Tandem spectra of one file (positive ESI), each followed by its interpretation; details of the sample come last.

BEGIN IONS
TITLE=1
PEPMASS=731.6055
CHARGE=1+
184.0746 100 C5H15NO4P+
731.6069 30 C41H84N2O6P+ (precursor)
339.2922 22 C21H39O3+
728.5590 10
185.0772 6
390.2775 6 C20H41NO4P+
340.2951 5
729.5664 5
587.5434 4
124.9999 4
END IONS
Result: SM 36:1;O2, C41H83N2O6P, [M+H]+; sphingomyelin by its class-specific fragments. tR 10.1 min.

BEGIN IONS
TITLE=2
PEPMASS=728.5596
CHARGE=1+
184.0744 100 C5H15NO4P+
339.2909 29 C21H39O3+
728.5600 13 C41H79NO7P+ (precursor)
340.2930 7
125.0007 6 C2H6O4P+
390.2810 6
367.3251 4
587.5400 4 C39H71O3+
392.2943 3
589.5541 3
END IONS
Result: The ion is C41H79NO7P+. Likely class: Glycerophospholipids. tR 10.1 min.

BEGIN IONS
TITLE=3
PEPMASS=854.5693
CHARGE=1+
184.0748 100 C5H15NO4P+
854.5717 29 C50H81NO8P+ (precursor)
207.9994 13
185.0785 12
441.3000 12
305.9837 5
851.5294 5
852.5498 3
651.5269 3
END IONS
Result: phosphatidylcholine; PC 42:10; C50H80NO8P; [M+H]+. tR 10.2 min.

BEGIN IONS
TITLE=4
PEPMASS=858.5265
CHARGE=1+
599.5032 100 C39H67O4+
858.5237 95 C48H77NO10P+ (precursor)
207.9998 87
856.5858 59
600.5082 41
673.5261 37
671.4997 36
651.5283 27
184.0774 27 C12H10NO+
797.5191 25 C47H74O8P+
END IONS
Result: Level 3: PS 42:9 | C48H76NO10P | [M+H]+. tR 10.5 min.

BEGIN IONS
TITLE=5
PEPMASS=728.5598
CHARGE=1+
184.0741 100 C5H15NO4P+
339.2898 44 C21H39O3+
728.5579 33 C41H79NO7P+ (precursor)
340.2960 13
587.5441 13 C39H71O3+
390.2776 13 C20H41NO4P+
262.2548 11 C18H32N+
725.5573 9
462.3009 8 C23H45NO6P+
589.5591 7 C39H73O3+
END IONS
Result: The ion is C41H79NO7P+. Likely class: Glycerophospholipids. tR 10.7 min.

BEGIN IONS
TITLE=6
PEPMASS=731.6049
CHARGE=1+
184.0746 100 C5H15NO4P+
339.2903 28 C21H39O3+
731.6064 18 C41H84N2O6P+ (precursor)
728.5645 12
185.0773 7
390.2794 6
340.2921 5
125.0005 5 C2H6O4P+
729.5688 5
587.5398 4
END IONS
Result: sphingomyelin; SM 36:1;O2; C41H83N2O6P; [M+H]+. tR 10.8 min.

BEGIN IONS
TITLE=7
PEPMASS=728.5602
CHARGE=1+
184.0743 100 C5H15NO4P+
339.2909 36 C21H39O3+
728.5612 16 C41H79NO7P+ (precursor)
340.2973 11
185.0772 7
725.5663 5
726.5563 5
307.2998 5 C21H39O+
390.2726 4
589.5568 4 C39H73O3+
END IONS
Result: The ion is C41H79NO7P+. Likely class: Glycerophospholipids. tR 10.8 min.

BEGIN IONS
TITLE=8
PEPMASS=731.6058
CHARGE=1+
184.0743 100 C5H15NO4P+
339.2898 24 C21H39O3+
731.6100 23 C41H84N2O6P+ (precursor)
728.5626 11
340.2956 8
185.0799 7
390.2799 5
729.5663 5
587.5433 5
125.0009 5 C2H6O4P+
END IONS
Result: Lipid: SM 36:1;O2 (C41H83N2O6P, [M+H]+). tR 10.8 min.

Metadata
Sample origin: Mus musculus
MS platform: maXis
This injection: material: brain; treatment: poly I:C, no Streptococcus
Title: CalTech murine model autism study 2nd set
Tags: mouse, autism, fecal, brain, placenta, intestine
